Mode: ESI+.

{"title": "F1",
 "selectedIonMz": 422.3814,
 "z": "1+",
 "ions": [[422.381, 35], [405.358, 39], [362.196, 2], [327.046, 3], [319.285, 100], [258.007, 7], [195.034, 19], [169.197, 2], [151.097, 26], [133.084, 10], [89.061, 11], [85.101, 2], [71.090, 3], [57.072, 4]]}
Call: C23H52NO5+; most likely C23H48O5 as [M+NH4]+. No structure assigned. Estimated probability 0.97. Elutes at 2.9 min.
Peak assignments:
- 422.381 precursor
- 405.358 C23H49O5+ (NH3 lost)
- 319.285 C18H39O4+
- 151.097 C6H15O4+

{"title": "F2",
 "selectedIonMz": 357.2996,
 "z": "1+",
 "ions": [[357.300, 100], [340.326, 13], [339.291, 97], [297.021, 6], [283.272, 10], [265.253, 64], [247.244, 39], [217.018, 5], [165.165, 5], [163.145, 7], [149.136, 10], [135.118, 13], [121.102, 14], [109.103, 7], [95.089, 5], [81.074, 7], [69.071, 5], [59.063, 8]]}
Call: C21H41O4+; most likely C21H40O4 as [M+H]+. No structure assigned. Estimated probability 0.94. Elutes at 2.9 min.
Peak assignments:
- 357.300 precursor
- 339.291 C21H39O3+ (H2O lost)
- 265.253 C18H33O+ (C3H8O3 lost)
- 247.244 C18H31+
- 165.165 C12H21+
- 135.118 C10H15+
- 121.102 C9H13+

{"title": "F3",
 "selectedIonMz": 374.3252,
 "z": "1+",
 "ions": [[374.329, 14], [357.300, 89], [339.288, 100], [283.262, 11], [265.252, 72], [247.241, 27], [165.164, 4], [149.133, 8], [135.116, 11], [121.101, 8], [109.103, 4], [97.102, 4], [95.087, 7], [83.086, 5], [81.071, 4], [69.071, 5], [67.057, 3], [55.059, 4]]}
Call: Lipid MG 18:1 (C21H40O4, [M+NH4]+); chains and positions are not fixed. Estimated probability 0.91. Elutes at 2.9 min.
Peak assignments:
- 374.329 precursor
- 357.300 C21H41O4+ (NH3 lost)
- 339.288 C21H39O3+ (H2O + NH3 lost)
- 265.252 C18H33O+
- 247.241 C18H31+
- 149.133 C11H17+
- 135.116 C10H15+
- 121.101 C9H13+
- 97.102 C7H13+
- 83.086 C6H11+
- 69.071 C5H9+

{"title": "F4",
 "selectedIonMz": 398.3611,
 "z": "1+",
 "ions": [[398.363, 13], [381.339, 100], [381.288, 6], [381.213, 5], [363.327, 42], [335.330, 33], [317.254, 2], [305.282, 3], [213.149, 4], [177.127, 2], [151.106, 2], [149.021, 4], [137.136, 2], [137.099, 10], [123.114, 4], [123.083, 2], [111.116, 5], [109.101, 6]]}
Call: C24H48NO3+; most likely C24H44O3 as [M+NH4]+. No structure assigned. Estimated probability 0.93. Elutes at 3.1 min.
Possible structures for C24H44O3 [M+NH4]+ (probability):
- O=C1CCCCCCCCCCCCCCCCCCC(=O)OCCCC1 (in silico): 0.07
- none of these: 0.93
Peak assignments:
- 398.363 precursor
- 381.339 C24H45O3+ (NH3 lost)
- 363.327 C24H43O2+ (H2O + NH3 lost)
- 335.330 C23H43O+ (CH5NO2 lost)
- 111.116 C8H15+
- 109.101 C8H13+

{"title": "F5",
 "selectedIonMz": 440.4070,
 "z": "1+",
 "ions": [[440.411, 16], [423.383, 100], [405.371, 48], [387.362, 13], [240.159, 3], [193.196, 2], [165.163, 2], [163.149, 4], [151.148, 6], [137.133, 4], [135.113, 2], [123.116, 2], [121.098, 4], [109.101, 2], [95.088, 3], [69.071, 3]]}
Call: C27H54NO3+; most likely C27H50O3 as [M+NH4]+. No structure assigned. Estimated probability 0.94. Elutes at 3.1 min.
Possible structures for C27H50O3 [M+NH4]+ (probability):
- 3-docosylidene-5-(hydroxymethyl)oxolan-2-one, CCCCCCCCCCCCCCCCCCCCCC=C1CC(CO)OC1=O: 0.05
- CCCCCCCCC=CCCCCCCCCCCCCC1C(=O)OC(C)C1O (in silico): 0.04
- 24-(oxetan-3-ylidene)tetracosanoic acid, O=C(O)CCCCCCCCCCCCCCCCCCCCCCC=C1COC1: 0.03
- O=C1CCCCCCCCCCCCCCCCCCCCCC(=O)OCCCC1 (in silico): 0.03
- none of these: 0.85
Peak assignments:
- 440.411 precursor
- 423.383 C27H51O3+ (NH3 lost)
- 405.371 C27H49O2+ (H2O + NH3 lost)
- 387.362 C27H47O+ (2 H2O + NH3 lost)
- 151.148 C11H19+
- 137.133 C10H17+

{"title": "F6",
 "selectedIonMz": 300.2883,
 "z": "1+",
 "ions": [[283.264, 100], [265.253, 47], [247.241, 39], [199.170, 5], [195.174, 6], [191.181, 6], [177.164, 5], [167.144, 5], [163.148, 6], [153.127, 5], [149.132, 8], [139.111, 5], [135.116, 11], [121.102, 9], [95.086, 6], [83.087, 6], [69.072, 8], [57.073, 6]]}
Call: Ion formula C18H38NO2+; adduct and structure open. Estimated probability 1.00. Elutes at 3.1 min.
Peak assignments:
- 283.264 C18H35O2+ (NH3 lost)
- 265.253 C18H33O+ (H2O + NH3 lost)
- 247.241 C18H31+ (2 H2O + NH3 lost)
- 199.170 C12H23O2+
- 163.148 C12H19+
- 153.127 C10H17O+
- 139.111 C9H15O+
- 135.116 C10H15+
- 121.102 C9H13+
- 95.086 C7H11+

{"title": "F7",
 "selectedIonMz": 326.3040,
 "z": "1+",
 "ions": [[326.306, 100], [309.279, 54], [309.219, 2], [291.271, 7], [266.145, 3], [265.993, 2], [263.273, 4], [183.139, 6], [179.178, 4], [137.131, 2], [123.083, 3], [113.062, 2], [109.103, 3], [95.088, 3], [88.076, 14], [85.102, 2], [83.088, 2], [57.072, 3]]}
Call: Ion formula C20H40NO2+; adduct and structure open. Estimated probability 1.00. Elutes at 3.1 min.
Peak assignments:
- 326.306 precursor
- 309.279 C20H37O2+ (NH3 lost)
- 263.273 C19H35+ (CH5NO2 lost)
- 183.139 C11H19O2+
- 88.076 C4H10NO+
- 85.102 C6H13+

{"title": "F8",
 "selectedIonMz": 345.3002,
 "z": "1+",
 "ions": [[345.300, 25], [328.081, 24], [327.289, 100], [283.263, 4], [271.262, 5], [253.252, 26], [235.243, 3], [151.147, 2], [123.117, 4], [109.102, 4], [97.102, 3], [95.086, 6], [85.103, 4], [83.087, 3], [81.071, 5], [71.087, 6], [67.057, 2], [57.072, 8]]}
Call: Ion formula C20H41O4+; adduct and structure open. Estimated probability 1.00. Elutes at 3.2 min.
Peak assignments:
- 345.300 precursor
- 327.289 C20H39O3+ (H2O lost)
- 271.262 C17H35O2+ (C3H6O2 lost)
- 253.252 C17H33O+ (C3H8O3 lost)
- 95.086 C7H11+

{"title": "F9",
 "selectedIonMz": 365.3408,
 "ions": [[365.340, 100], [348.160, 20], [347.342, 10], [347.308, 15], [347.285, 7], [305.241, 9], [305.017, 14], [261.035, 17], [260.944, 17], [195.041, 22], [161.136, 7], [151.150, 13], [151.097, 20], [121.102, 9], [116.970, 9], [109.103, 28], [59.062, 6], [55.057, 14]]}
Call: Unassigned. Elutes at 3.4 min.

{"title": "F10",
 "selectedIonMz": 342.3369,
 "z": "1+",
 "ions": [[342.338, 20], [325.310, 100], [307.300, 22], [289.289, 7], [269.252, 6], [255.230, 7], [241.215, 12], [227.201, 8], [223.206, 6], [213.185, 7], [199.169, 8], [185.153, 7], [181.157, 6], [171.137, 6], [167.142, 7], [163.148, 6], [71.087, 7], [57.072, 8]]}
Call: Ion formula C21H44NO2+; adduct and structure open. Estimated probability 0.99. Elutes at 3.8 min.
Possible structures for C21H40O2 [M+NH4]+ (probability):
- 10-[(1R,2S)-2-octylcyclopropyl]decanoic acid, CCCCCCCCC1CC1CCCCCCCCCC(=O)O: 0.10
- none of these: 0.90
Peak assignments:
- 342.338 precursor
- 325.310 C21H41O2+ (NH3 lost)
- 307.300 C21H39O+ (H2O + NH3 lost)
- 289.289 C21H37+ (2 H2O + NH3 lost)
- 241.215 C15H29O2+
- 227.201 C14H27O2+
- 213.185 C13H25O2+
- 199.169 C12H23O2+
- 185.153 C11H21O2+
- 163.148 C12H19+

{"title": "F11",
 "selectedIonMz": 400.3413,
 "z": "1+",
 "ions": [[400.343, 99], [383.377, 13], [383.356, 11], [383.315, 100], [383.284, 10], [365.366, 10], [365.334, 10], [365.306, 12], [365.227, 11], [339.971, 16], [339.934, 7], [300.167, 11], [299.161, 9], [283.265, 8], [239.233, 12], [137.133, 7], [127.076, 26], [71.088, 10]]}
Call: Ion formula C23H46NO4+; adduct and structure open. Estimated probability 0.96. Elutes at 3.9 min.
Peak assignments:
- 400.343 precursor
- 383.315 C23H43O4+ (NH3 lost)
- 365.306 C23H41O3+ (H2O + NH3 lost)
- 283.265 C18H35O2+
- 137.133 C10H17+
- 127.076 C7H11O2+

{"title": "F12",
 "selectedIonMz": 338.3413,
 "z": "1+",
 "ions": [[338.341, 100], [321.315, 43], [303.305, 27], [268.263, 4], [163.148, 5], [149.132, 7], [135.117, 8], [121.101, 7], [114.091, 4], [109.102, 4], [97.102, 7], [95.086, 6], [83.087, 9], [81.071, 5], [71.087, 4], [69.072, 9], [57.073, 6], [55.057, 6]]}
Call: C22H43NO, seen as [M+H]+: FA 22:1 amide. Elutes at 4.5 min.
Peak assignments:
- 338.341 precursor
- 321.315 C22H41O+ (NH3 lost)
- 303.305 C22H39+ (H2O + NH3 lost)
- 268.263 C17H34NO+ (C5H10 lost)
- 163.148 C12H19+
- 149.132 C11H17+
- 135.117 C10H15+
- 121.101 C9H13+
- 114.091 C6H12NO+
- 109.102 C8H13+
- 97.102 C7H13+
- 95.086 C7H11+
- 83.087 C6H11+
- 81.071 C6H9+

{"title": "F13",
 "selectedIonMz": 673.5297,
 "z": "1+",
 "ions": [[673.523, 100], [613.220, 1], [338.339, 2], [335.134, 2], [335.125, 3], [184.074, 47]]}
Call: Level 3: SM 32:2;O2 | C37H73N2O6P | [M+H]+. Elutes at 4.6 min.
Peak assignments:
- 673.523 precursor
- 184.074 C5H15NO4P+

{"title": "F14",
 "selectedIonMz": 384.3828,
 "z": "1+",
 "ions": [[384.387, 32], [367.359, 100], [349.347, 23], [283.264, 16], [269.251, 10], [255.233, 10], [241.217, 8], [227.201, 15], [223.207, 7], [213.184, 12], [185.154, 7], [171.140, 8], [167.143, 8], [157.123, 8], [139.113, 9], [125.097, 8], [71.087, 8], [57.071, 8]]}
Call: Ion formula C24H50NO2+; adduct and structure open. Class: Fatty Acyls. Estimated probability 0.99. Elutes at 5.0 min.
Peak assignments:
- 384.387 precursor
- 367.359 C24H47O2+ (NH3 lost)
- 349.347 C24H45O+ (H2O + NH3 lost)
- 283.264 C18H35O2+
- 255.233 C16H31O2+
- 241.217 C15H29O2+
- 227.201 C14H27O2+
- 213.184 C13H25O2+
- 185.154 C11H21O2+
- 167.143 C11H19O+
- 157.123 C9H17O2+
- 139.113 C9H15O+
- 125.097 C8H13O+

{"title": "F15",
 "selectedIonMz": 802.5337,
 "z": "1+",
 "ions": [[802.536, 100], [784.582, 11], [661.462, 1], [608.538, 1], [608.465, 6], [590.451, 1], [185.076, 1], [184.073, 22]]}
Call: Lipid: PC 38:8 (C46H76NO8P, [M+H]+). Elutes at 5.0 min.
Peak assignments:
- 802.536 precursor
- 184.073 C5H15NO4P+

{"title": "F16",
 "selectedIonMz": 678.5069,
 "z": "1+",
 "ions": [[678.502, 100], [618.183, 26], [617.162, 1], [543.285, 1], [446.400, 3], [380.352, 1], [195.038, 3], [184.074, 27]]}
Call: Lipid: PC 28:0 (C36H72NO8P, [M+H]+). Only the total of carbons and double bonds is known. Elutes at 5.2 min.
Peak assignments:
- 678.502 precursor
- 184.074 C5H15NO4P+

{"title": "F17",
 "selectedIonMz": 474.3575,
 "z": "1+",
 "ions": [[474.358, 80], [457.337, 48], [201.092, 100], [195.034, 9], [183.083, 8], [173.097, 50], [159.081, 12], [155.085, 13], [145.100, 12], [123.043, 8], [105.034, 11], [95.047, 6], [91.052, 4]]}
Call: Ion formula C29H48NO4+; adduct and structure open. Estimated probability 0.99. Elutes at 5.3 min.
Peak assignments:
- 474.358 precursor
- 201.092 C13H13O2+
- 173.097 C12H13O+
- 159.081 C11H11O+
- 155.085 C12H11+
- 105.034 C7H5O+

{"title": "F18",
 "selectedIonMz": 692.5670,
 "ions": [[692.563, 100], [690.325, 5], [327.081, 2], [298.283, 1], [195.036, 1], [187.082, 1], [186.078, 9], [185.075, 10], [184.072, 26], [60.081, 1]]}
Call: No confident match or formula. Elutes at 5.5 min.

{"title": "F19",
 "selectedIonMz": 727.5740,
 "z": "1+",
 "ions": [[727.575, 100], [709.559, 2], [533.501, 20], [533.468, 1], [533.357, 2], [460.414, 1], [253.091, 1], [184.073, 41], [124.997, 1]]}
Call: Fragments are those of a sphingomyelin. Mass fits SM 36:3;O2, C41H79N2O6P, as [M+H]+. Elutes at 5.6 min.
Peak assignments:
- 727.575 precursor
- 184.073 C5H15NO4P+

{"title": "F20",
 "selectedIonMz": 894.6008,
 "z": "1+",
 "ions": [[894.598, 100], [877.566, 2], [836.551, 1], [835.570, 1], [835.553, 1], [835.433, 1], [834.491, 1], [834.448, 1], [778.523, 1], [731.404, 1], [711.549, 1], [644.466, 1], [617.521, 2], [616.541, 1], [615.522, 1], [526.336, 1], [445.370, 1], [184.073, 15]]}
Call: The ion is best explained as C53H85NO8P+. Elutes at 5.6 min.
Peak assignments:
- 894.598 precursor
- 835.570 C51H80O7P+ (C2H5NO lost)
- 616.541 C36H75NO4P+
- 184.073 C5H15NO4P+

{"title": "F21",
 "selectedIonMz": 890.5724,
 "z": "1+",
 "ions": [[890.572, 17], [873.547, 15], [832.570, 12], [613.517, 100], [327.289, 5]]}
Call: phosphatidylinositol; PI 37:4; C46H81O13P; [M+NH4]+. Only the total of carbons and double bonds is known. Elutes at 5.7 min.
Peak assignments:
- 890.572 precursor
- 873.547 C46H82O13P+ (NH3 lost)
- 832.570 C44H83NO11P+ (C2H2O2 lost)
- 613.517 C40H69O4+
- 327.289 C20H39O3+

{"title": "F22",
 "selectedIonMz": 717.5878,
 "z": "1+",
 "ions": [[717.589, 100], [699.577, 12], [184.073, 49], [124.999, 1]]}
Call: Lipid SM 35:1;O2 (C40H81N2O6P, [M+H]+); chains and positions are not fixed. Estimated probability 0.98. Elutes at 5.7 min.
Peak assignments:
- 717.589 precursor
- 699.577 C40H80N2O5P+ (H2O lost)
- 184.073 C5H15NO4P+

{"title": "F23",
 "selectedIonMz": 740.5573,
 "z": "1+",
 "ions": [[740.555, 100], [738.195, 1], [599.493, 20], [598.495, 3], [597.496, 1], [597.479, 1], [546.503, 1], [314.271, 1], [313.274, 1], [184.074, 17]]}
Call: [M+H]+ of PC O-34:4, C42H78NO7P (rule-based lipid annotation). Only the total of carbons and double bonds is known. Elutes at 6.0 min.
Peak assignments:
- 740.555 precursor
- 598.495 C35H69NO4P+
- 313.274 C19H37O3+
- 184.074 C5H15NO4P+

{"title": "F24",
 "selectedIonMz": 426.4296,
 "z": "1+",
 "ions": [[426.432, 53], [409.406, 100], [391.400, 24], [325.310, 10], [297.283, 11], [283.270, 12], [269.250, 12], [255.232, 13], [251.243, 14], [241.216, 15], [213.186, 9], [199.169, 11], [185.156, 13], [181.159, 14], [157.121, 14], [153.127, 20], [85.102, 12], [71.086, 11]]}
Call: Tentative composition C27H56NO2+. Estimated probability 0.80. Elutes at 6.0 min.
Peak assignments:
- 426.432 precursor
- 409.406 C27H53O2+ (NH3 lost)
- 325.310 C21H41O2+
- 269.250 C17H33O2+
- 255.232 C16H31O2+
- 241.216 C15H29O2+
- 213.186 C13H25O2+
- 199.169 C12H23O2+
- 181.159 C12H21O+
- 153.127 C10H17O+
- 85.102 C6H13+
- 71.086 C5H11+

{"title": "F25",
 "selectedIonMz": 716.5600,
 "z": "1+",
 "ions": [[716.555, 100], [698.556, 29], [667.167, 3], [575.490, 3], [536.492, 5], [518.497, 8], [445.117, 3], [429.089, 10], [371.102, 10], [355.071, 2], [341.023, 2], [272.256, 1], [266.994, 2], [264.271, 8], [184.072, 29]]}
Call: Level 3: PC O-32:2 | C40H78NO7P | [M+H]+. Sum composition; the individual chains are not resolved. Elutes at 6.0 min.
Peak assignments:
- 716.555 precursor
- 518.497 C34H64NO2+

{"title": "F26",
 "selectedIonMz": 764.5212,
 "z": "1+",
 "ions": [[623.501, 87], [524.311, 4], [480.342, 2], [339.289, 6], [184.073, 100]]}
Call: Ion formula C43H75NO8P+; adduct and structure open. Class: Glycerophospholipids. Estimated probability 0.99. Elutes at 6.1 min.
Peak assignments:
- 339.289 C21H39O3+
- 184.073 C5H15NO4P+

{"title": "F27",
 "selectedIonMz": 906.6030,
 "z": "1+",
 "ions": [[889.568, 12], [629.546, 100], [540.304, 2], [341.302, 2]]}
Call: Lipid: PI 38:3 (C47H85O13P, [M+NH4]+). Elutes at 6.3 min.

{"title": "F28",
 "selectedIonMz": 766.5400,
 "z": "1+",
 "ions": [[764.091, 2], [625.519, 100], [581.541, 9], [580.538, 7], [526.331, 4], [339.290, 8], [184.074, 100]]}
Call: Ion formula C43H77NO8P+; adduct and structure open. Estimated probability 1.00. Elutes at 6.5 min.
Peak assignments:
- 526.331 C28H49NO6P+
- 339.290 C21H39O3+
- 184.074 C5H15NO4P+

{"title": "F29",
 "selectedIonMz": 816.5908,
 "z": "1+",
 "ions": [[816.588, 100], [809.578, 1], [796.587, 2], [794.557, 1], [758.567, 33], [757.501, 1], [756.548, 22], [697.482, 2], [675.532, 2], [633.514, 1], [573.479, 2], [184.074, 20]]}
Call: Level 3: PC O-40:8 | C48H82NO7P | [M+H]+. Elutes at 6.5 min.
Peak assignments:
- 816.588 precursor
- 758.567 C46H79O6P+•
- 756.548 C46H77O6P+•
- 184.074 C5H15NO4P+

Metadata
Source: Mus musculus
Sample metadata: genotype: db/m control; material: Plasma; health: control; method: positive ion mode
Study: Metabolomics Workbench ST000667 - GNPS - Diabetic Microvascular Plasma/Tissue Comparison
